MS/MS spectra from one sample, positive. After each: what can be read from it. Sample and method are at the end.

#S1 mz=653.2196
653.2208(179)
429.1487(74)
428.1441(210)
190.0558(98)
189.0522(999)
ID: Ion C32H38NaO13+, likely [M+Na]+ of C32H38O13; structure open. Likely class: Furanoid lignans. This ion alone may not settle the call. tR 3.0 min.

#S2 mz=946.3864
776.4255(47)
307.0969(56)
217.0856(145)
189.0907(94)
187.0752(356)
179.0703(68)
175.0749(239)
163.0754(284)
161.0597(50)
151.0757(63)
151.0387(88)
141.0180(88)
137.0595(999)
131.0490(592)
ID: Not annotated. tR 3.4 min.

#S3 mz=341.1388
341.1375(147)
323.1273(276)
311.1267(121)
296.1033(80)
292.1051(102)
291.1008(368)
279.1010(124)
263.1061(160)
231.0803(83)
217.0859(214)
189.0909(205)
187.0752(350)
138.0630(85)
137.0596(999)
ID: Main product ions: 323.1273 C20H19O4+, 291.1008 C19H15O3+, 217.0859 C13H13O3+, 189.0909 C12H13O2+, 187.0752 C12H11O2+, 137.0596 C8H9O2+. The ion is C20H21O5+. tR 2.4 min.

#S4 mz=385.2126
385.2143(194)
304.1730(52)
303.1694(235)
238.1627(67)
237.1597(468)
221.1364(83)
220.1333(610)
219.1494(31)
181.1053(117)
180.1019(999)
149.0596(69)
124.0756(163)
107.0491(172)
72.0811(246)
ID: Fragments: 220.1333 C13H18NO2+, 180.1019 C10H14NO2+. The ion is C22H29N2O4+. tR 2.7 min.

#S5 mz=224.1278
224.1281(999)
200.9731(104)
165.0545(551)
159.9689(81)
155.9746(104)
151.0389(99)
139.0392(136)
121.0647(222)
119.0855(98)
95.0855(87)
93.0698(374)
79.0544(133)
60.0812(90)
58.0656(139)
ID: Assigned ions: 165.0545 C9H9O3+, 121.0647 C8H9O+, 93.0698 C7H9+, 58.0656 C3H8N+. The ion is C12H18NO3+. tR 2.5 min.

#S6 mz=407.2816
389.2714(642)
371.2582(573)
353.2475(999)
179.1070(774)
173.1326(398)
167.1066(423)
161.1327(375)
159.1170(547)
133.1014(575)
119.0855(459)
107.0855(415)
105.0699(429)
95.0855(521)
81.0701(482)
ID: Ion C24H39O5+, likely [M+H]+ of C24H38O5; structure open. Likely class: Steroids and steroid derivatives. tR 3.3 min.

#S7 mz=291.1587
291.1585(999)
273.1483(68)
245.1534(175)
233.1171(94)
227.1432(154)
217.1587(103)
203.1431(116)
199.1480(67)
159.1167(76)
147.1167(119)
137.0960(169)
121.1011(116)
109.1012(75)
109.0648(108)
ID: The ion is C17H23O4+. tR 3.5 min.

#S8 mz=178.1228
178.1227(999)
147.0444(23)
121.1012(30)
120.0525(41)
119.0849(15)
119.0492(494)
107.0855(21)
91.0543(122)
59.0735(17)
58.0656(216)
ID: Fragments: 121.1012 C9H13+, 119.0492 C8H7O+, 107.0855 C8H11+, 91.0543 C7H7+, 58.0656 C3H8N+. The ion is C11H16NO+. Likely class: Benzene and substituted derivatives. tR 3.1 min.
Possible structures for C11H16NO [M]+ (probability): 34% (3-formylphenyl)methyl-trimethylazanium, C[N+](C)(C)Cc1cccc(C=O)c1; 27% (2-formylphenyl)methyl-trimethylazanium, C[N+](C)(C)Cc1ccccc1C=O; 16% trimethyl(phenacyl)azanium, C[N+](C)(C)CC(=O)c1ccccc1; 4% (4-formylphenyl)methyl-trimethylazanium, C[N+](C)(C)Cc1ccc(C=O)cc1; 19% something else

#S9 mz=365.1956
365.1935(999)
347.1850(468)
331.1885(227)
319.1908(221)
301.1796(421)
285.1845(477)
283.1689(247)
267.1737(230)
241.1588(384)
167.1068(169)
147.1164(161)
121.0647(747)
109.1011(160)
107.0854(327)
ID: Ion C20H29O6+, likely [M+H]+ of C20H28O6; structure open. tR 3.5 min.
Possible structures for C20H28O6 [M+H]+ (probability): 6% CC1CC2OC(=O)C3(C)C(=O)CCC(C)(C23)C12CCC1(COC(O)C1)O2; 4% CC12CCCC3(C)C1C(CC1(CO1)C31CCC3(COC(O)C3)O1)OC2=O; 90% something else

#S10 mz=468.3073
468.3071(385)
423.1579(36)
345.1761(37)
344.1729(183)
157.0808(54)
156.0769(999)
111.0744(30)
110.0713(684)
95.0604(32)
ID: Assigned ions: 156.0769 C6H10N3O2+, 110.0713 C5H8N3+. Ion C24H42N3O6+, likely [M+H]+ of C24H41N3O6; structure open. Likely class: Carboxylic acids and derivatives. tR 3.0 min.

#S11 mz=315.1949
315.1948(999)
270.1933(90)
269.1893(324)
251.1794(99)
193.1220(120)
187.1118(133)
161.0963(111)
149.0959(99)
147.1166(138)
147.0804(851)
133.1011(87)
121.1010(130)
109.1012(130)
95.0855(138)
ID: The ion is C20H27O3+. tR 3.5 min.

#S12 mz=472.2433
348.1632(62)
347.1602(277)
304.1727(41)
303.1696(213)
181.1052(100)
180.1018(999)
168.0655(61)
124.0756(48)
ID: No confident match or formula. tR 3.2 min.

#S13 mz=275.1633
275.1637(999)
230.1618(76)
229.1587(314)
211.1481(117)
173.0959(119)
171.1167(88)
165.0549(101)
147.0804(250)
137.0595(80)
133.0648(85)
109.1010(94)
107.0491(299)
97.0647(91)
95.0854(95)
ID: The ion is C17H23O3+. tR 3.4 min.

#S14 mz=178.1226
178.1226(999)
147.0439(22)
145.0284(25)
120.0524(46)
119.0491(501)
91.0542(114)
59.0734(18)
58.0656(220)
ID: The ion is C11H16NO+. Likely class: Benzene and substituted derivatives. tR 2.9 min.
Possible structures for C11H16NO [M]+ (probability): 34% (3-formylphenyl)methyl-trimethylazanium, C[N+](C)(C)Cc1cccc(C=O)c1; 27% (2-formylphenyl)methyl-trimethylazanium, C[N+](C)(C)Cc1ccccc1C=O; 16% trimethyl(phenacyl)azanium, C[N+](C)(C)CC(=O)c1ccccc1; 4% (4-formylphenyl)methyl-trimethylazanium, C[N+](C)(C)Cc1ccc(C=O)cc1; 19% something else

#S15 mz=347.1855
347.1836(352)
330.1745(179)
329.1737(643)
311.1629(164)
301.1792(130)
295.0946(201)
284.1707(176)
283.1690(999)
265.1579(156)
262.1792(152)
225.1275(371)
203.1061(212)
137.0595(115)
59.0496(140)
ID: Fragments: 329.1737 C20H25O4+, 283.1690 C19H23O2+, 225.1275 C16H17O+, 203.1061 C13H15O2+. Tentative composition C20H27O5+. tR 2.8 min.

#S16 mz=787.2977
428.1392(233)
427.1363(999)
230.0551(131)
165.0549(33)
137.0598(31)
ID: No confident match or formula. tR 3.0 min.

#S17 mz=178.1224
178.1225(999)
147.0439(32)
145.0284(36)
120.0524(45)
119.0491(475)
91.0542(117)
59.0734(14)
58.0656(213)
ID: The ion is C11H16NO+. Likely class: Benzene and substituted derivatives. tR 3.4 min.
Possible structures for C11H16NO [M]+ (probability): 34% (3-formylphenyl)methyl-trimethylazanium, C[N+](C)(C)Cc1cccc(C=O)c1; 27% (2-formylphenyl)methyl-trimethylazanium, C[N+](C)(C)Cc1ccccc1C=O; 16% trimethyl(phenacyl)azanium, C[N+](C)(C)CC(=O)c1ccccc1; 4% (4-formylphenyl)methyl-trimethylazanium, C[N+](C)(C)Cc1ccc(C=O)cc1; 19% something else

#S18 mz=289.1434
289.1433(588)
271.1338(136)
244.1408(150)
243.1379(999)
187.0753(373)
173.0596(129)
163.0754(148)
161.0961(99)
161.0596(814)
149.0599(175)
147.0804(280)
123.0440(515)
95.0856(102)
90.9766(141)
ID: Ion C17H21O4+, likely [M+H]+ of C17H20O4; structure open. tR 2.9 min.

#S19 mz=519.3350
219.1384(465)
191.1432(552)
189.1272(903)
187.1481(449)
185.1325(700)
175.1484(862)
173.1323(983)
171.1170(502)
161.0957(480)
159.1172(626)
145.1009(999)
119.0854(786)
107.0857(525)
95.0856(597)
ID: Assigned ions: 189.1272 C13H17O+, 175.1484 C13H19+, 173.1323 C13H17+, 145.1009 C11H13+. Ion C30H47O7+, likely [M+H]+ of C30H46O7; structure open. tR 3.4 min.

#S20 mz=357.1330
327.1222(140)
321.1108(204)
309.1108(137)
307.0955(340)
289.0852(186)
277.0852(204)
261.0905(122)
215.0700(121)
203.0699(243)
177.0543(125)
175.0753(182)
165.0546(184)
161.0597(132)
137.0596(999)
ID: The ion is C20H21O6+. May be an in-source fragment. tR 2.7 min.

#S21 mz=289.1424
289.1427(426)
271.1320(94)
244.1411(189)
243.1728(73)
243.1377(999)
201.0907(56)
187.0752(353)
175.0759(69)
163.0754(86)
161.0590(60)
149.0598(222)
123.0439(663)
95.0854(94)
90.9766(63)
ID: Ion C17H21O4+, likely [M+H]+ of C17H20O4; structure open. tR 3.4 min.

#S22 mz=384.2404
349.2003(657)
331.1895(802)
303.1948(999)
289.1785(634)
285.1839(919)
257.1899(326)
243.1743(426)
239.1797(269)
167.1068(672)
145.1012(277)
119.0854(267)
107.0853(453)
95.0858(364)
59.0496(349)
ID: Ion C20H34NO6+, likely [M+NH4]+ of C20H30O6; structure open. tR 3.3 min.

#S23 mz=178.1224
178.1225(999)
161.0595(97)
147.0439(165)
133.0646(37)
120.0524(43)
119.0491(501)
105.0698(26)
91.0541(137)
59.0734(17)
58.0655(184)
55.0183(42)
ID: The ion is C11H16NO+. tR 2.6 min.
Possible structures for C11H16NO [M]+ (probability): 16% (2-formylphenyl)methyl-trimethylazanium, C[N+](C)(C)Cc1ccccc1C=O; 9% trimethyl(phenacyl)azanium, C[N+](C)(C)CC(=O)c1ccccc1; 6% (3-formylphenyl)methyl-trimethylazanium, C[N+](C)(C)Cc1cccc(C=O)c1; 69% something else

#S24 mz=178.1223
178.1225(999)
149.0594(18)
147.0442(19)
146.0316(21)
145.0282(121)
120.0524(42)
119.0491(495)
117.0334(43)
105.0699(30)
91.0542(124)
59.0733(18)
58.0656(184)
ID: Assigned ions: 119.0491 C8H7O+, 105.0699 C8H9+, 91.0542 C7H7+, 58.0656 C3H8N+. The ion is C11H16NO+. tR 2.4 min.
Possible structures for C11H16NO [M]+ (probability): 16% (2-formylphenyl)methyl-trimethylazanium, C[N+](C)(C)Cc1ccccc1C=O; 9% trimethyl(phenacyl)azanium, C[N+](C)(C)CC(=O)c1ccccc1; 6% (3-formylphenyl)methyl-trimethylazanium, C[N+](C)(C)Cc1cccc(C=O)c1; 69% something else

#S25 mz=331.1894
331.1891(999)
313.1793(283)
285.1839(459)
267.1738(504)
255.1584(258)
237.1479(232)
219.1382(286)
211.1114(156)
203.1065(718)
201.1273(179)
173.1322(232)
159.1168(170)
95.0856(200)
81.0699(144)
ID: Fragment formulas: 267.1738 C19H23O+, 203.1065 C13H15O2+. The ion is C20H27O4+. tR 3.2 min.

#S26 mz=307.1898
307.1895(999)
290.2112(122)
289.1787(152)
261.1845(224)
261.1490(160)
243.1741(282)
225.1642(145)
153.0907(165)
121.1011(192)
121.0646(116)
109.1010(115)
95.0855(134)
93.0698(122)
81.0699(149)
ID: Peaks explained: 289.1787 C18H25O3+, 261.1845 C17H25O2+, 261.1490 C16H21O3+, 243.1741 C17H23O+, 153.0907 C9H13O2+, 121.1011 C9H13+. The ion is C18H27O4+. tR 3.3 min.

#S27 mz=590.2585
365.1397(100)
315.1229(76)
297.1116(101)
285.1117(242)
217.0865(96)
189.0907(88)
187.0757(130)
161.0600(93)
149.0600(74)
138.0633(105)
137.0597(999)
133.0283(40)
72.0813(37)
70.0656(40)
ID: Ion C30H40NO11+, likely [M+NH4]+ of C30H36O11; structure open. tR 2.8 min.

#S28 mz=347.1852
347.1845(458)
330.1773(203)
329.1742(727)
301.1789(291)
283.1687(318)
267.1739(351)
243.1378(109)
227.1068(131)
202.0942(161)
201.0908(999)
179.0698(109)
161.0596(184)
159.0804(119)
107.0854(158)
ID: The ion is C20H27O5+. tR 3.3 min.

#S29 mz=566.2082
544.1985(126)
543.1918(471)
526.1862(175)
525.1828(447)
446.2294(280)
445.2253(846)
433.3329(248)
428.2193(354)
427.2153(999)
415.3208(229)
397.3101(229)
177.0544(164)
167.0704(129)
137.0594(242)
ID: Unknown. tR 3.5 min.

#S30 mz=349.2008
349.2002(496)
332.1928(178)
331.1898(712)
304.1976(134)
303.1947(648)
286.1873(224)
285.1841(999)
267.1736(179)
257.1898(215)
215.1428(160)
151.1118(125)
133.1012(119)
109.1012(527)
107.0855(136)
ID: The ion is C20H29O5+. tR 3.3 min.

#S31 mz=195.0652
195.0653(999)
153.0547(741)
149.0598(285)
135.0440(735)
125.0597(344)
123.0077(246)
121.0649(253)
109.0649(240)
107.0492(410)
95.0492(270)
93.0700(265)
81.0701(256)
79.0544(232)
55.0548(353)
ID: The ion is C10H11O4+. tR 2.8 min.

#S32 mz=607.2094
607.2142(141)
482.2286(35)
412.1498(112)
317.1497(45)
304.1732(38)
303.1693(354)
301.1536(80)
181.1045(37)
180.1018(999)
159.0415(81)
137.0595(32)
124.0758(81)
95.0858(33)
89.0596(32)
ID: Unknown. tR 3.4 min.

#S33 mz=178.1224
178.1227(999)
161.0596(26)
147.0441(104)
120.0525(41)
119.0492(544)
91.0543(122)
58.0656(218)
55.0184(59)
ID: The ion is C11H16NO+. tR 2.8 min.
Possible structures for C11H16NO [M]+ (probability): 16% (2-formylphenyl)methyl-trimethylazanium, C[N+](C)(C)Cc1ccccc1C=O; 9% trimethyl(phenacyl)azanium, C[N+](C)(C)CC(=O)c1ccccc1; 6% (3-formylphenyl)methyl-trimethylazanium, C[N+](C)(C)Cc1cccc(C=O)c1; 69% something else

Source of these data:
Organism: Mus musculus
Instrument: Q Exactive
Preparation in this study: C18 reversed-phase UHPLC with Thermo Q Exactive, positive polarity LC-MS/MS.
Study design: Untargeted metabolomics of mice exposed to sleep disruption.
Strain: C57BL/6N
Treatment: sleep disruption (group not specified)
Method: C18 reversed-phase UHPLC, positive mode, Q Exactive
Dataset: ONR MouseStudy
Keywords: Sleep disruption
